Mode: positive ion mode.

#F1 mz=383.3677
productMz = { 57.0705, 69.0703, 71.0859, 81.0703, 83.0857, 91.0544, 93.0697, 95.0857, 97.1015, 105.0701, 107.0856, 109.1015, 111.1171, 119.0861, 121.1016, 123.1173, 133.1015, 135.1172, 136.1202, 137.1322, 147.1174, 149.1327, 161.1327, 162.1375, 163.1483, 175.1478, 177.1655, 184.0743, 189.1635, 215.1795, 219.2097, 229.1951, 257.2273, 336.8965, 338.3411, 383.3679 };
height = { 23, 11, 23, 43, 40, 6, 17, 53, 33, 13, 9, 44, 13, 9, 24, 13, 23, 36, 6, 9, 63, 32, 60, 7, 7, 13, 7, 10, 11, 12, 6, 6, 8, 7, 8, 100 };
annotation = ["C4H9+", "C5H9+", "C5H11+", "C6H9+", "C6H11+", "C7H7+", "C7H9+", "C7H11+", "C7H13+", "C8H9+", "C8H11+", "C8H13+", "C8H15+", "C9H11+", "C9H13+", "C9H15+", "C10H13+", "C10H15+", "", "C10H17+", "C11H15+", "C11H17+", "C12H17+", "", "C12H19+", "C13H19+", "", "", "C14H21+", "C16H23+", "", "C17H25+", "C19H29+", "", "", "C28H47+ precursor"]
Annotation: Ion formula C28H47+; adduct and structure open. Elutes at 8.7 min.
Possible structures (probability): Campesterol, CC(C)C(C)CCC(C)C1CCC2C3CC=C4CC(O)CCC4(C)C3CCC12C as [M+H-H2O]+: 26% | 6alpha-hydroxycampestanol, CC(C)C(C)CCC(C)C1CCC2C3CC(O)C4CC(O)CCC4(C)C3CCC12C as [M+H-2H2O]+: 4% | something else: 70%

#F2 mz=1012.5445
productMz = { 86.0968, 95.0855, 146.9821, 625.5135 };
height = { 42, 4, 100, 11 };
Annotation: Unknown. Elutes at 9.1 min.

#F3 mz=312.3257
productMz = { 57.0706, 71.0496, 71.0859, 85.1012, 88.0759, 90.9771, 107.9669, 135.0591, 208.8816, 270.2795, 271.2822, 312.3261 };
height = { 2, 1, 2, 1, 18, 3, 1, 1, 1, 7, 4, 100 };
annotation = ["C4H9+", "C4H7O+", "C5H11+", "C6H13+", "C4H10NO+", "", "", "", "", "C17H36NO+ loss of C3H6", "", "C20H42NO+ precursor"]
Annotation: Ion C20H42NO+, likely [M+H]+ of C20H41NO; structure open. Elutes at 8.7 min.
Possible structures for C20H41NO [M+H]+ (probability): N-hexadecylbutanamide, CCCCCCCCCCCCCCCCNC(=O)CCC: 35% | N-hexadecyl-2-methylpropanamide, CCCCCCCCCCCCCCCCNC(=O)C(C)C: 4% | something else: 61%

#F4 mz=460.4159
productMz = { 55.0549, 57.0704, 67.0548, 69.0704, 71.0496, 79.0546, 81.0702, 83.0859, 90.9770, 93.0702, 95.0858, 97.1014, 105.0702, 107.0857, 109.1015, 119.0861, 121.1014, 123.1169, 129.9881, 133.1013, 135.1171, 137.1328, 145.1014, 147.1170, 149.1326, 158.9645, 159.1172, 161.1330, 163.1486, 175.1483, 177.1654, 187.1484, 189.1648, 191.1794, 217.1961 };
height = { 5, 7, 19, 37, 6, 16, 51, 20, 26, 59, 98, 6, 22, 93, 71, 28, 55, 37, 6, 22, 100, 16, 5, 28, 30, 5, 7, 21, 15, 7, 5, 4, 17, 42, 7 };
annotation = ["C4H7+", "C4H9+", "C5H7+", "C5H9+", "C4H7O+", "C6H7+", "C6H9+", "C6H11+", "", "C7H9+", "C7H11+", "C7H13+", "C8H9+", "C8H11+", "C8H13+", "C9H11+", "C9H13+", "C9H15+", "", "C10H13+", "C10H15+", "C10H17+", "C11H13+", "C11H15+", "C11H17+", "", "C12H15+", "C12H17+", "C12H19+", "C13H19+", "", "C14H19+", "C14H21+", "C14H23+", "C16H25+"]
Annotation: Ion C30H54NO2+, likely [M+NH4]+ of C30H50O2; structure open. Elutes at 9.3 min.
Possible structures for C30H50O2 [M+NH4]+ (probability): diepoxysqualene, CC(=CCCC=C(C)CCC=C(C)CCC1OC1(C)C)CCC=C(C)CCC1OC1(C)C: 20% | CC(=CCCC=C(C)CCC1OC1(C)C)CCC=C(C)CCC=C(C)CCC1OC1(C)C: 3% | something else: 77%

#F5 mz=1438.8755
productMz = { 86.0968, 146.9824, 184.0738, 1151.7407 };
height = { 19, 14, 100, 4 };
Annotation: No annotation. Elutes at 8.7 min.
